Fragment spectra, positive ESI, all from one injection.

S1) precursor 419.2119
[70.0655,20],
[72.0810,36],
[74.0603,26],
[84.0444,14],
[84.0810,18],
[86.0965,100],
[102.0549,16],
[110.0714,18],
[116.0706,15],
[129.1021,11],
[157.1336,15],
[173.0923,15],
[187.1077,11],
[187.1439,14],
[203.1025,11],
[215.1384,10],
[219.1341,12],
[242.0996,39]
C17H31N4O8+; most likely C17H30N4O8 as [M+H]+. No structure assigned. Eluted at 0.6 min.
Peak formulas, by exact mass: 70.0655 = C4H8N+ | 72.0810 = C4H10N+ | 74.0603 = C3H8NO+ | 84.0444 = C4H6NO+ | 84.0810 = C5H10N+ | 86.0965 = C5H12N+ | 102.0549 = C4H8NO2+ | 110.0714 = C5H8N3+ | 116.0706 = C5H10NO2+ | 129.1021 = C6H13N2O+ | 157.1336 = C8H17N2O+ | 173.0923 = C7H13N2O3+ | 187.1077 = C8H15N2O3+ | 187.1439 = C9H19N2O2+ | 203.1025 = C8H15N2O4+ | 215.1384 = C10H19N2O3+ | 219.1341 = C9H19N2O4+

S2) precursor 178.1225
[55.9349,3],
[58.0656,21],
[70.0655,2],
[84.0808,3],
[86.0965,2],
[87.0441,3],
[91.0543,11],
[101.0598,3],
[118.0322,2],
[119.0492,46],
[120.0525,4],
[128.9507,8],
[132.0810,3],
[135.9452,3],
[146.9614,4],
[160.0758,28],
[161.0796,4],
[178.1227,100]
Composition C11H16NO+; not identified further. Eluted at 0.5 min.
Peak formulas, by exact mass: 58.0656 = C3H8N+ | 70.0655 = C4H8N+ | 84.0808 = C5H10N+ (C6H6O lost) | 86.0965 = C5H12N+ (C6H4O lost) | 91.0543 = C7H7+ (C4H9NO lost) | 119.0492 = C8H7O+ (C3H9N lost) | 132.0810 = C9H10N+ (C2H6O lost) | 178.1227 = precursor
Ranked candidates for C11H16NO [M]+: (2-formylphenyl)methyl-trimethylazanium, C[N+](C)(C)Cc1ccccc1C=O: 40% | trimethyl(phenacyl)azanium, C[N+](C)(C)CC(=O)c1ccccc1: 23% | other: 37%

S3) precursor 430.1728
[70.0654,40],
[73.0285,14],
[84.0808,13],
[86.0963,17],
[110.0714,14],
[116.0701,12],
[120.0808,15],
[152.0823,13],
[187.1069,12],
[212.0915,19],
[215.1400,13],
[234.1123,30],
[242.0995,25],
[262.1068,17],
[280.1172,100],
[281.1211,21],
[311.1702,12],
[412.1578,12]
C19H28NO10+; most likely C19H27NO10 as [M+H]+. No structure assigned. Eluted at 0.6 min.
Peak formulas, by exact mass: 70.0654 = C4H8N+ | 73.0285 = C3H5O2+ | 84.0808 = C5H10N+ | 86.0963 = C5H12N+ | 116.0701 = C5H10NO2+ | 120.0808 = C8H10N+ | 152.0823 = C9H12O2+• | 212.0915 = C10H14NO4+ | 234.1123 = C13H16NO3+ | 262.1068 = C14H16NO4+ | 280.1172 = C14H18NO5+ | 412.1578 = C19H26NO9+ (H2O lost)

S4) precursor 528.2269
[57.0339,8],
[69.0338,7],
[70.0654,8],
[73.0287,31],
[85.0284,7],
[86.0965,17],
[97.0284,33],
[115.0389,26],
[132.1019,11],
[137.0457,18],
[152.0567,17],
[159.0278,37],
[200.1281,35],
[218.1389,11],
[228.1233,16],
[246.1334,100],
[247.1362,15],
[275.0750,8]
Composition C21H38NO14+; not identified further. Eluted at 0.4 min.
Peak formulas, by exact mass: 57.0339 = C3H5O+ | 69.0338 = C4H5O+ | 70.0654 = C4H8N+ | 73.0287 = C3H5O2+ | 85.0284 = C4H5O2+ | 86.0965 = C5H12N+ | 97.0284 = C5H5O2+ | 115.0389 = C5H7O3+ | 132.1019 = C6H14NO2+ | 159.0278 = C6H7O5+ | 200.1281 = C10H18NO3+ | 218.1389 = C10H20NO4+ | 228.1233 = C11H18NO4+ | 246.1334 = C11H20NO5+ | 275.0750 = C11H15O8+

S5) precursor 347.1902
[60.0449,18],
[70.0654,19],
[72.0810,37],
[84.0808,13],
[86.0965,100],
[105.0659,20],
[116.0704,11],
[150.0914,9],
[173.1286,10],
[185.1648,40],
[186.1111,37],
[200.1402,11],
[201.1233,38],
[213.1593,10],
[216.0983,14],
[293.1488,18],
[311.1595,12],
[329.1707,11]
C14H27N4O6+; most likely C14H26N4O6 as [M+H]+. No structure assigned. Eluted at 0.6 min.
Peak formulas, by exact mass: 60.0449 = C2H6NO+ | 70.0654 = C4H8N+ | 72.0810 = C4H10N+ | 84.0808 = C5H10N+ | 86.0965 = C5H12N+ | 105.0659 = C3H9N2O2+ | 116.0704 = C5H10NO2+ | 150.0914 = C9H12NO+ | 173.1286 = C8H17N2O2+ | 185.1648 = C10H21N2O+ | 200.1402 = C9H18N3O2+ | 201.1233 = C9H17N2O3+ | 213.1593 = C11H21N2O2+ | 216.0983 = C8H14N3O4+
Ranked candidates for C14H26N4O6 [M+H]+: Ser-Gln-Ile, CCC(C)C(NC(=O)C(CCC(N)=O)NC(=O)C(N)CO)C(=O)O: 10% | Ser-Gln-Leu, CC(C)CC(NC(=O)C(CCC(N)=O)NC(=O)C(N)CO)C(=O)O: 7% | other: 83%

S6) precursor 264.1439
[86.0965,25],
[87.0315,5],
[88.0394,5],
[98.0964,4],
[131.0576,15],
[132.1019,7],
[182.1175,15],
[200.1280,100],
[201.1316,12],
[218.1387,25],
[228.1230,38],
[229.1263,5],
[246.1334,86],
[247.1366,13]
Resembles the [M+H]+ spectrum of a known compound (CC(C)CC(NC(C=O)C(O)C(O)C(O)CO)C(=O)O, m/z 294.1547); the precursor differs by -CH2O. (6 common, 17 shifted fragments) That gives C11H21NO6 ([M+H]+). The scaffold is a hypothesis. Eluted at 0.4 min.
Peak formulas, by exact mass: 86.0965 = C5H12N+ | 88.0394 = C3H6NO2+ | 98.0964 = C6H12N+ | 132.1019 = C6H14NO2+ | 182.1175 = C10H16NO2+ (CH6O4 lost) | 200.1280 = C10H18NO3+ (CH2O2 + H2O lost) | 218.1387 = C10H20NO4+ (CH2O2 lost) | 228.1230 = C11H18NO4+ (2 H2O lost) | 246.1334 = C11H20NO5+ (H2O lost)

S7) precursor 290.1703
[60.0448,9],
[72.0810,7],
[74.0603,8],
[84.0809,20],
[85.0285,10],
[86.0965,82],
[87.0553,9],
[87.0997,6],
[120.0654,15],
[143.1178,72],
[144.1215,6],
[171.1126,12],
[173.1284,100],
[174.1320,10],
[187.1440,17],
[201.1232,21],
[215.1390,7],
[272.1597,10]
C12H24N3O5+; most likely C12H23N3O5 as [M+H]+. No structure assigned. Eluted at 0.6 min.
Peak formulas, by exact mass: 60.0448 = C2H6NO+ | 72.0810 = C4H10N+ | 74.0603 = C3H8NO+ | 84.0809 = C5H10N+ | 85.0285 = C4H5O2+ | 86.0965 = C5H12N+ | 87.0553 = C3H7N2O+ | 120.0654 = C4H10NO3+ | 143.1178 = C7H15N2O+ | 171.1126 = C8H15N2O2+ | 173.1284 = C8H17N2O2+ | 187.1440 = C9H19N2O2+ | 201.1232 = C9H17N2O3+ (C3H7NO2 lost) | 215.1390 = C10H19N2O3+ (C2H5NO2 lost) | 272.1597 = C12H22N3O4+ (H2O lost)
Ranked candidates for C12H23N3O5 [M+H]+: Gly-Thr-Ile, CCC(C)C(NC(=O)C(NC(=O)CN)C(C)O)C(=O)O: 8% | Ser-Ala-Ile, CCC(C)C(NC(=O)C(C)NC(=O)C(N)CO)C(=O)O: 4% | Gly-Ile-Thr, CCC(C)C(NC(=O)CN)C(=O)NC(C(=O)O)C(C)O: 4% | other: 84%

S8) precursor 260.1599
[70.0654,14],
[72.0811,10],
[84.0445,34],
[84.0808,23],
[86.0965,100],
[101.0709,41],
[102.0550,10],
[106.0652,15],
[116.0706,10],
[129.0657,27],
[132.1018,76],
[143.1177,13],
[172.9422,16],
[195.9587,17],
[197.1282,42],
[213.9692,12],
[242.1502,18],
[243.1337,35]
C11H22N3O4+; most likely C11H21N3O4 as [M+H]+. No structure assigned. Eluted at 0.8 min.
Peak formulas, by exact mass: 70.0654 = C4H8N+ | 72.0811 = C4H10N+ | 84.0445 = C4H6NO+ | 84.0808 = C5H10N+ | 86.0965 = C5H12N+ | 101.0709 = C4H9N2O+ | 102.0550 = C4H8NO2+ | 106.0652 = C7H8N+ | 116.0706 = C5H10NO2+ | 129.0657 = C5H9N2O2+ | 132.1018 = C6H14NO2+ | 143.1177 = C7H15N2O+ | 197.1282 = C10H17N2O2+ (CH5NO2 lost) | 242.1502 = C11H20N3O3+ (H2O lost) | 243.1337 = C11H19N2O4+ (NH3 lost)

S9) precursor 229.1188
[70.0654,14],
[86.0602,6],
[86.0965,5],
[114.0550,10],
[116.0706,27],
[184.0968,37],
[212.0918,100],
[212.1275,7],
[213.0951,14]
C10H17N2O4+; most likely C10H16N2O4 as [M+H]+. No structure assigned. Eluted at 0.6 min.
Peak formulas, by exact mass: 70.0654 = C4H8N+ | 86.0602 = C4H8NO+ | 86.0965 = C5H12N+ | 114.0550 = C5H8NO2+ | 116.0706 = C5H10NO2+ | 184.0968 = C9H14NO3+ (CH3NO lost) | 212.0918 = C10H14NO4+ (NH3 lost)
Ranked candidates for C10H16N2O4 [M+H]+: NC(=O)CCCC(=O)N1CCCC1C(=O)O (in silico): 21% | other: 79%

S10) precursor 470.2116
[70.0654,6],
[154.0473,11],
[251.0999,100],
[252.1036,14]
Unknown. Eluted at 0.6 min.

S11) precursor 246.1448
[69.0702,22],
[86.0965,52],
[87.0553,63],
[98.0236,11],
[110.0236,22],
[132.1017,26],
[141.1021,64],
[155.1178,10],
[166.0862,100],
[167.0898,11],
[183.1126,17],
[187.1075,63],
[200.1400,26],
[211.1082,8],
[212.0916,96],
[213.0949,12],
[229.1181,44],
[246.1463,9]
C10H20N3O4+; most likely C10H19N3O4 as [M+H]+. No structure assigned. Eluted at 0.6 min.
Peak formulas, by exact mass: 69.0702 = C5H9+ | 86.0965 = C5H12N+ | 87.0553 = C3H7N2O+ | 98.0236 = C4H4NO2+ | 110.0236 = C5H4NO2+ | 132.1017 = C6H14NO2+ | 141.1021 = C7H13N2O+ | 155.1178 = C8H15N2O+ (C2H5NO3 lost) | 166.0862 = C9H12NO2+ (CH8N2O2 lost) | 183.1126 = C9H15N2O2+ (CH5NO2 lost) | 187.1075 = C8H15N2O3+ (C2H5NO lost) | 200.1400 = C9H18N3O2+ (CH2O2 lost) | 211.1082 = C10H15N2O3+ (H2O + NH3 lost) | 229.1181 = C10H17N2O4+ (NH3 lost) | 246.1463 = precursor
Ranked candidates for C10H19N3O4 [M+H]+: Asparaginyl-Isoleucine, CCC(C)C(NC(=O)C(N)CC(N)=O)C(=O)O: 18% | Asn-Leu, CC(C)CC(NC(=O)C(N)CC(N)=O)C(=O)O: 4% | other: 78%

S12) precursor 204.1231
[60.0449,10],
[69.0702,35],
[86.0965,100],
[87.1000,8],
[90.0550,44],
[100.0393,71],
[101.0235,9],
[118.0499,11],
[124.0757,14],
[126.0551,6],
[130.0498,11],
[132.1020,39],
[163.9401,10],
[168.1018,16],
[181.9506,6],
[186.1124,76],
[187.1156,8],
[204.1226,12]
Composition C9H18NO4+; not identified further. Eluted at 0.7 min.
Peak formulas, by exact mass: 60.0449 = C2H6NO+ | 69.0702 = C5H9+ | 86.0965 = C5H12N+ | 90.0550 = C3H8NO2+ | 100.0393 = C4H6NO2+ | 101.0235 = C4H5O3+ | 118.0499 = C4H8NO3+ (C5H10O lost) | 124.0757 = C7H10NO+ (C2H8O3 lost) | 126.0551 = C6H8NO2+ (C3H10O2 lost) | 130.0498 = C5H8NO3+ (C4H10O lost) | 132.1020 = C6H14NO2+ (C3H4O2 lost) | 168.1018 = C9H14NO2+ (2 H2O lost) | 186.1124 = C9H16NO3+ (H2O lost) | 204.1226 = precursor

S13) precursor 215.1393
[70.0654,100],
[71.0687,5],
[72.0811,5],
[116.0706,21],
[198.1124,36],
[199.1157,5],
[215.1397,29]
Composition C10H19N2O3+; not identified further. Eluted at 0.4 min.
Peak formulas, by exact mass: 70.0654 = C4H8N+ | 72.0811 = C4H10N+ | 116.0706 = C5H10NO2+ (C5H9NO lost) | 198.1124 = C10H16NO3+ (NH3 lost) | 215.1397 = precursor

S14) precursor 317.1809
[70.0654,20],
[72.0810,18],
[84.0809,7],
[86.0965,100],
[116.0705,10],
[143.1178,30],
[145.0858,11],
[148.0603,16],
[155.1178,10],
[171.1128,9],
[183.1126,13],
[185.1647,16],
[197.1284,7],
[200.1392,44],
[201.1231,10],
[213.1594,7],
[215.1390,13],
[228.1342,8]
C13H25N4O5+; most likely C13H24N4O5 as [M+H]+. No structure assigned. Eluted at 0.6 min.
Peak formulas, by exact mass: 70.0654 = C4H8N+ | 72.0810 = C4H10N+ | 84.0809 = C5H10N+ | 86.0965 = C5H12N+ | 116.0705 = C5H10NO2+ | 143.1178 = C7H15N2O+ | 145.0858 = C7H13O3+ | 148.0603 = C5H10NO4+ | 155.1178 = C8H15N2O+ | 171.1128 = C8H15N2O2+ | 183.1126 = C9H15N2O2+ | 185.1647 = C10H21N2O+ | 197.1284 = C10H17N2O2+ | 200.1392 = C9H18N3O2+ | 201.1231 = C9H17N2O3+ | 213.1594 = C11H21N2O2+ | 215.1390 = C10H19N2O3+ | 228.1342 = C10H18N3O3+ (C3H7NO2 lost)

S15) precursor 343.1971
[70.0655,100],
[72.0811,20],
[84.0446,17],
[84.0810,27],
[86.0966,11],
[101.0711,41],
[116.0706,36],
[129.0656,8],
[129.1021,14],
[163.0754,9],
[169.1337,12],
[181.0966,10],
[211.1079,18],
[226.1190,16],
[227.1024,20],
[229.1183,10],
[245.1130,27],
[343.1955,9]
C15H27N4O5+; most likely C15H26N4O5 as [M+H]+. No structure assigned. Eluted at 0.5 min.
Peak formulas, by exact mass: 70.0655 = C4H8N+ | 72.0811 = C4H10N+ | 84.0446 = C4H6NO+ | 84.0810 = C5H10N+ | 86.0966 = C5H12N+ | 101.0711 = C4H9N2O+ | 116.0706 = C5H10NO2+ | 129.0656 = C5H9N2O2+ | 129.1021 = C6H13N2O+ | 163.0754 = C10H11O2+ | 169.1337 = C9H17N2O+ | 181.0966 = C9H13N2O2+ | 211.1079 = C10H15N2O3+ | 226.1190 = C10H16N3O3+ | 227.1024 = C10H15N2O4+ | 229.1183 = C10H17N2O4+ | 245.1130 = C10H17N2O5+ (C5H10N2 lost) | 343.1955 = precursor

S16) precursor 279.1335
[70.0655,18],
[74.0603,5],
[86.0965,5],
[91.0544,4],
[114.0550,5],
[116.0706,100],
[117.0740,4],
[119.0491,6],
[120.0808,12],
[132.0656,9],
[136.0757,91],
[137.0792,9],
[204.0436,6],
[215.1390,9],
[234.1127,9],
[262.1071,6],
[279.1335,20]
Level 2: tyrosyl-proline | C14H18N2O4 | [M+H]+ | NC(Cc1ccc(O)cc1)C(=O)N1CCCC1C(=O)O. Eluted at 0.7 min.
Peak formulas, by exact mass: 70.0655 = C4H8N+ pyrrolinium (proline/pyrrolidine immonium) | 86.0965 = C5H12N+ | 91.0544 = C7H7+ benzyl/tropylium | 114.0550 = C5H8NO2+ (piece *N1CCCC1C(=O)O) | 116.0706 = C5H10NO2+ (piece *N1CCCC1C(=O)O) | 119.0491 = C8H7O+ | 120.0808 = C8H10N+ phenylalanine immonium | 132.0656 = C5H10NO3+ | 136.0757 = C8H10NO+ tyrosine immonium | 234.1127 = C13H16NO3+ (CH3NO lost) | 262.1071 = C14H16NO4+ (NH3 lost) | 279.1335 = precursor

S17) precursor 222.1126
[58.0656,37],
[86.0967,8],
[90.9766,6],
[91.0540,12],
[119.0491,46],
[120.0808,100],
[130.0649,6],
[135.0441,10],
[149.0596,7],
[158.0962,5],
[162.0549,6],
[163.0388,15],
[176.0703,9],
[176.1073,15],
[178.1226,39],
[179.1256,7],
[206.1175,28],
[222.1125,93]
Composition C12H16NO3+; not identified further. Eluted at 0.7 min.
Peak formulas, by exact mass: 58.0656 = C3H8N+ | 86.0967 = C5H12N+ | 91.0540 = C7H7+ | 119.0491 = C8H7O+ | 120.0808 = C8H10N+ | 130.0649 = C9H8N+ (C3H8O3 lost) | 135.0441 = C8H7O2+ (C4H9NO lost) | 149.0596 = C9H9O2+ (C3H7NO lost) | 158.0962 = C11H12N+ (CH2O2 + H2O lost) | 162.0549 = C9H8NO2+ (C3H8O lost) | 163.0388 = C9H7O3+ (C3H9N lost) | 176.0703 = C10H10NO2+ (C2H6O lost) | 176.1073 = C11H14NO+ (CH2O2 lost) | 178.1226 = C11H16NO+ (CO2 lost) | 222.1125 = precursor

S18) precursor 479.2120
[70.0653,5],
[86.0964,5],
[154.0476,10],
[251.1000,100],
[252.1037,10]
No confident match or formula. Eluted at 0.6 min.

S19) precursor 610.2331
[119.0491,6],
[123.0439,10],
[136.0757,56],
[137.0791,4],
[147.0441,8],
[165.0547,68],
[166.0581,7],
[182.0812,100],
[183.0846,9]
No confident match or formula. Eluted at 0.4 min.

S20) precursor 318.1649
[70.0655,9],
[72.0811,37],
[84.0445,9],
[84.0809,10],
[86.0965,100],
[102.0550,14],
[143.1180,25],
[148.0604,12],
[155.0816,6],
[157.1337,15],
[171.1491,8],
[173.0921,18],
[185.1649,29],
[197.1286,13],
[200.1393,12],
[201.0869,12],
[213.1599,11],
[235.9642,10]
C13H24N3O6+; most likely C13H23N3O6 as [M+H]+. No structure assigned. Eluted at 0.5 min.
Peak formulas, by exact mass: 70.0655 = C4H8N+ | 72.0811 = C4H10N+ | 84.0445 = C4H6NO+ | 84.0809 = C5H10N+ | 86.0965 = C5H12N+ | 102.0550 = C4H8NO2+ | 143.1180 = C7H15N2O+ | 148.0604 = C5H10NO4+ | 155.0816 = C7H11N2O2+ | 157.1337 = C8H17N2O+ | 171.1491 = C9H19N2O+ | 173.0921 = C7H13N2O3+ | 185.1649 = C10H21N2O+ | 197.1286 = C10H17N2O2+ | 200.1393 = C9H18N3O2+ | 201.0869 = C8H13N2O4+ | 213.1599 = C11H21N2O2+

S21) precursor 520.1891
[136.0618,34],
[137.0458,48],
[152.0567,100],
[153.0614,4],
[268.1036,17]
Unassigned. Eluted at 0.4 min.

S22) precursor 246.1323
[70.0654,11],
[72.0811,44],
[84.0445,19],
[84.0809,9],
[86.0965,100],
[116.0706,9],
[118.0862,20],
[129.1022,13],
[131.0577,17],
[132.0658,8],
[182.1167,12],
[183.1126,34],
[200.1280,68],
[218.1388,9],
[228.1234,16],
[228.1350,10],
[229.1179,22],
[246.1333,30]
Composition C11H20NO5+; not identified further. Eluted at 0.4 min.
Peak formulas, by exact mass: 70.0654 = C4H8N+ | 72.0811 = C4H10N+ | 84.0445 = C4H6NO+ | 84.0809 = C5H10N+ | 86.0965 = C5H12N+ | 116.0706 = C5H10NO2+ | 118.0862 = C5H12NO2+ | 132.0658 = C5H10NO3+ | 182.1167 = C10H16NO2+ (CH2O2 + H2O lost) | 200.1280 = C10H18NO3+ (CH2O2 lost) | 218.1388 = C10H20NO4+ (CO lost) | 228.1234 = C11H18NO4+ (H2O lost) | 246.1333 = precursor

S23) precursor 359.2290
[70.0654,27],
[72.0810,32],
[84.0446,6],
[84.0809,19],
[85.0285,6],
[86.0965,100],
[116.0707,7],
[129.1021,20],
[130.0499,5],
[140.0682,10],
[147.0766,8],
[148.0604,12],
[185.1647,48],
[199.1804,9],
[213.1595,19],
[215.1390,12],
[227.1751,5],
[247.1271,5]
C16H31N4O5+; most likely C16H30N4O5 as [M+H]+. No structure assigned. Eluted at 0.7 min.
Peak formulas, by exact mass: 70.0654 = C4H8N+ | 72.0810 = C4H10N+ | 84.0446 = C4H6NO+ | 84.0809 = C5H10N+ | 85.0285 = C4H5O2+ | 86.0965 = C5H12N+ | 116.0707 = C5H10NO2+ | 129.1021 = C6H13N2O+ | 130.0499 = C5H8NO3+ | 147.0766 = C5H11N2O3+ | 148.0604 = C5H10NO4+ | 185.1647 = C10H21N2O+ | 199.1804 = C11H23N2O+ | 213.1595 = C11H21N2O2+ | 215.1390 = C10H19N2O3+ | 227.1751 = C12H23N2O2+ | 247.1271 = C10H19N2O5+

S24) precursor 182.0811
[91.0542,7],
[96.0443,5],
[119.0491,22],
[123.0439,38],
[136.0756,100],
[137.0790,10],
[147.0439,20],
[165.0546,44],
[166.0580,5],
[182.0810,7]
Putatively Tyrosine (C9H11NO3, [M+H]+): NC(Cc1ccc(O)cc1)C(=O)O May be an in-source fragment of S19. Eluted at 0.4 min.
Peak formulas, by exact mass: 91.0542 = C7H7+ (C2H5NO3 lost) | 119.0491 = C8H7O+ (CH5NO2 lost) | 123.0439 = C7H7O2+ (C2H5NO lost) | 136.0756 = C8H10NO+ (CH2O2 lost) | 147.0439 = C9H7O2+ (H2O + NH3 lost) | 165.0546 = C9H9O3+ (NH3 lost) | 182.0810 = precursor

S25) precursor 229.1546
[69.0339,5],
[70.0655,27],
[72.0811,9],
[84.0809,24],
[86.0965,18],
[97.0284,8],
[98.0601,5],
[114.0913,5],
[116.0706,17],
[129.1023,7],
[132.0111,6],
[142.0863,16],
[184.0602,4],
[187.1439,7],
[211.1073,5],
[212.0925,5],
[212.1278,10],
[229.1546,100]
C11H21N2O3+; most likely C11H20N2O3 as [M+H]+. No structure assigned. Eluted at 0.5 min.
Peak formulas, by exact mass: 69.0339 = C4H5O+ | 70.0655 = C4H8N+ | 72.0811 = C4H10N+ | 84.0809 = C5H10N+ | 86.0965 = C5H12N+ | 97.0284 = C5H5O2+ | 98.0601 = C5H8NO+ | 114.0913 = C6H12NO+ | 116.0706 = C5H10NO2+ | 129.1023 = C6H13N2O+ | 142.0863 = C7H12NO2+ (C4H9NO lost) | 187.1439 = C9H19N2O2+ (C2H2O lost) | 212.1278 = C11H18NO3+ (NH3 lost) | 229.1546 = precursor

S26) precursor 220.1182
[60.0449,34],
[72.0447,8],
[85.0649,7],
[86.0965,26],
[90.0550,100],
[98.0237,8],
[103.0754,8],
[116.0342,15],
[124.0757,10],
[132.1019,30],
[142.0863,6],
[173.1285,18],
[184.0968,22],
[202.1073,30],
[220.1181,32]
Tentative: pantothenic acid (C9H17NO5, [M+H]+), CC(C)(CO)C(O)C(=O)NCCC(=O)O, or a close isomer. Eluted at 0.6 min.
Peak formulas, by exact mass: 72.0447 = C3H6NO+ | 85.0649 = C5H9O+ | 86.0965 = C5H12N+ | 90.0550 = C3H8NO2+ | 98.0237 = C4H4NO2+ | 103.0754 = C5H11O2+ | 116.0342 = C4H6NO3+ | 124.0757 = C7H10NO+ (C2H8O4 lost) | 142.0863 = C7H12NO2+ (C2H6O3 lost) | 184.0968 = C9H14NO3+ (2 H2O lost) | 202.1073 = C9H16NO4+ (H2O lost) | 220.1181 = precursor

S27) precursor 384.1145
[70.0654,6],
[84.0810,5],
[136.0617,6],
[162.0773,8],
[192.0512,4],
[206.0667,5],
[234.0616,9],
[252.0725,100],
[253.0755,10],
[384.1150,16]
Level 2: S-N6-succinyladenosine | C14H17N5O8 | [M+H]+ | O=C(O)CC(Nc1ncnc2c1ncn2C1OC(CO)C(O)C1O)C(=O)O. Eluted at 0.7 min.
Peak formulas, by exact mass: 136.0617 = C5H6N5+ protonated adenine | 162.0773 = C7H8N5+ | 252.0725 = C9H10N5O4+ (piece *n1cnc2c(NC(CC(=O)O)C(=O)O)ncnc21) | 384.1150 = precursor

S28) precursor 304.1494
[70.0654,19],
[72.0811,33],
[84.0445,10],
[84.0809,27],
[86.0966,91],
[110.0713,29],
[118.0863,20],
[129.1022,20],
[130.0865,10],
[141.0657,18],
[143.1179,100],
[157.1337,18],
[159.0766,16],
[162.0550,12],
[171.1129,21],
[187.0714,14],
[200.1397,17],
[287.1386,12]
C12H22N3O6+; most likely C12H21N3O6 as [M+H]+. No structure assigned. Eluted at 0.5 min.
Peak formulas, by exact mass: 70.0654 = C4H8N+ | 72.0811 = C4H10N+ | 84.0445 = C4H6NO+ | 84.0809 = C5H10N+ | 86.0966 = C5H12N+ | 110.0713 = C5H8N3+ | 118.0863 = C5H12NO2+ | 129.1022 = C6H13N2O+ | 130.0865 = C6H12NO2+ | 141.0657 = C6H9N2O2+ | 143.1179 = C7H15N2O+ | 157.1337 = C8H17N2O+ | 159.0766 = C6H11N2O3+ | 162.0550 = C9H8NO2+ | 171.1129 = C8H15N2O2+ | 187.0714 = C7H11N2O4+ | 200.1397 = C9H18N3O2+
Ranked candidates for C12H21N3O6 [M+H]+: Gly-Ile-Asp, CCC(C)C(NC(=O)CN)C(=O)NC(CC(=O)O)C(=O)O: 10% | Gly-Leu-Asp, CC(C)CC(NC(=O)CN)C(=O)NC(CC(=O)O)C(=O)O: 6% | other: 84%

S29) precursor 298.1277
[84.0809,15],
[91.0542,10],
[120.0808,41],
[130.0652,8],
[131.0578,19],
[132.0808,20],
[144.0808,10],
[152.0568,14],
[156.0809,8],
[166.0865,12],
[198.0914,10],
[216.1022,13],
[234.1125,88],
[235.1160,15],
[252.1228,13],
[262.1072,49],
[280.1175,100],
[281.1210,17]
C14H20NO6+; most likely C14H19NO6 as [M+H]+. No structure assigned. Eluted at 0.6 min.
Peak formulas, by exact mass: 84.0809 = C5H10N+ | 91.0542 = C7H7+ | 120.0808 = C8H10N+ | 130.0652 = C9H8N+ | 132.0808 = C9H10N+ | 144.0808 = C10H10N+ | 156.0809 = C11H10N+ | 166.0865 = C9H12NO2+ | 198.0914 = C13H12NO+ | 216.1022 = C13H14NO2+ (CH6O4 lost) | 234.1125 = C13H16NO3+ (CH2O2 + H2O lost) | 252.1228 = C13H18NO4+ (CH2O2 lost) | 262.1072 = C14H16NO4+ (2 H2O lost) | 280.1175 = C14H18NO5+ (H2O lost)
Ranked candidates for C14H19NO6 [M+H]+: O=C(O)C(Cc1ccccc1)NCC1(O)OCC(O)C1O: 24% | O=C(O)C(Cc1ccccc1)NCC(=O)C(O)C(O)CO: 19% | other: 57%

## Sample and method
Organism or sample type: Mus musculus
Mass spectrometer: Q Exactive
Strain: C57BL/6N
Material: feces
Method: C18 UHPLC, Q Exactive, positive mode
Project: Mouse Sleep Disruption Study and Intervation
Tags: Sleep Disruption
Repository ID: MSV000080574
